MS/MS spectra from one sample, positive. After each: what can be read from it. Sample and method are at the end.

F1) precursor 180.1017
**over 40%** 134.096 [C9H12N+ (loss of CH2O2)]	152.107	162.091 [C10H12NO+ (loss of H2O)]
**10 to 40%** 119.073	180.102 [precursor]
**up to 10%** 107.073	108.081 [C7H10N+ (loss of C3H4O2)]
Call: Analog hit: 2-Hydroxy-N-phenylpropanamide | CC(O)C(=O)Nc1ccccc1 | [M+H]+ | delta +14.0157 | +CH2. (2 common, 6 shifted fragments) So [M+H]+ of C10H13NO2. The link is tentative. RT = 2.3 min

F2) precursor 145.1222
**over 40%** 109.101 [C8H13+ (loss of 2 H2O)]
**10 to 40%** 100.112	122.019
**up to 10%** 81.014	81.070 [C6H9+ (loss of C2H8O2)]	121.966
Call: Ion C8H17O2+, likely [M+H]+ of C8H16O2; structure open. Likely class: Organooxygen compounds. RT = 2.2 min

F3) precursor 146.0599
**over 40%** 118.065 [C8H8N+ (loss of CO)]	146.060 [precursor]
**up to 10%** 91.054 [C7H7+ (loss of C2HNO)]
Call: Composition C9H8NO+; not identified further. May be an in-source fragment. RT = 2.4 min

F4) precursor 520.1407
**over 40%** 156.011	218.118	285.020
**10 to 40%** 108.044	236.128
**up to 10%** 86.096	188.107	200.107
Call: Unassigned. RT = 2.3 min

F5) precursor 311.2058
**over 40%** 81.070 [C6H9+]	89.060 [C4H9O2+]	99.080 [C6H11O+]	133.086 [C6H13O3+]	143.107 [C8H15O2+]	311.207 [precursor]
**10 to 40%** 87.044 [C4H7O2+]	107.070 [C4H11O3+]	151.096 [C6H15O4+]	187.133
Call: Ion C14H31O7+, likely [M+H]+ of C14H30O7; structure open. RT = 2.1 min

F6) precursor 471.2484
**over 40%** 218.118 [C13H16NO2+]	236.128 [C13H18NO3+]
**10 to 40%** 188.107 [C12H14NO+]	200.107 [C13H14NO+]
Call: Composition C26H35N2O6+; not identified further. RT = 2.2 min

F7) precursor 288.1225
**over 40%** 105.034 [C7H5O+]	149.060 [C9H9O2+]	227.070 [C14H11O3+ (loss of C2H7NO)]
**10 to 40%** 149.023 [C8H5O3+]	166.086 [C9H12NO2+]	167.034 [C8H7O4+]	288.122 [precursor]
**up to 10%** 100.076 [C5H10NO+]
Call: Composition C16H18NO4+; not identified further. RT = 2.5 min.
Structure candidates for C16H17NO4 [M+H]+, most likely first: O=C(NC(CO)Cc1ccc(O)c(O)c1)c1ccccc1: 13% | not listed: 87%

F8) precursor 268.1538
**over 40%** 115.075 [C6H11O2+]	268.154 [precursor]
**10 to 40%** 108.081 [C7H10N+]
**up to 10%** 83.049 [C5H7O+]	127.087	132.081 [C9H10N+]	150.091 [C9H12NO+]	161.081 [C7H13O4+]	210.112 [C11H16NO3+ (loss of C3H6O)]
Call: Composition C14H22NO4+; not identified further. RT = 2.2 min

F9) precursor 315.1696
**over 40%** 315.171 [precursor]
**10 to 40%** 88.076 [C4H10NO+]	116.071 [C5H10NO2+]	129.102 [C6H13N2O+]	228.102 [C14H14NO2+ (loss of C4H9NO)]	241.133 [C15H17N2O+ (loss of C3H6O2)]	272.151 [C16H20N2O2+•]
**up to 10%** 84.081 [C5H10N+]	130.065 [C9H8N+]	270.135 [C16H18N2O2+•]
Call: Composition C18H23N2O3+; not identified further. RT = 2.2 min

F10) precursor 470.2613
**over 40%** 84.044 [C4H6NO+]	101.071 [C4H9N2O+]	183.113 [C9H15N2O2+]	242.150 [C11H20N3O3+]	339.166 [C15H23N4O5+]
**10 to 40%** 86.096 [C5H12N+]	132.102 [C6H14NO2+]	197.128 [C10H17N2O2+]	211.108 [C10H15N2O3+]	243.134 [C11H19N2O4+]
Call: Ion C21H36N5O7+, likely [M+H]+ of C21H35N5O7; structure open. RT = 2.3 min

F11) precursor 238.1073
**over 40%** 108.081 [C7H10N+]
**10 to 40%** 103.039 [C4H7O3+]	116.071 [C5H10NO2+]	134.060 [C8H8NO+]	192.102 [C11H14NO2+ (loss of CH2O2)]
**up to 10%** 238.107 [precursor]
Call: Ion C12H16NO4+, likely [M+H]+ of C12H15NO4; structure open. RT = 2.5 min

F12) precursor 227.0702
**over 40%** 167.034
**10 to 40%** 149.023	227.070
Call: Unassigned. RT = 2.5 min

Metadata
Sample origin: Homo sapiens
Instrument: Q Exactive
Study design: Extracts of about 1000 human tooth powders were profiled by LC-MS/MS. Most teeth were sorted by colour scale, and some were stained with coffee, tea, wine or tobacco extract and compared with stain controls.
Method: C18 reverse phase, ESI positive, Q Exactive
Clinical group: no disease reported
Material: tooth powder
Extract: methanol-water (1:1)
Title: phase2 1000 teeth
Repository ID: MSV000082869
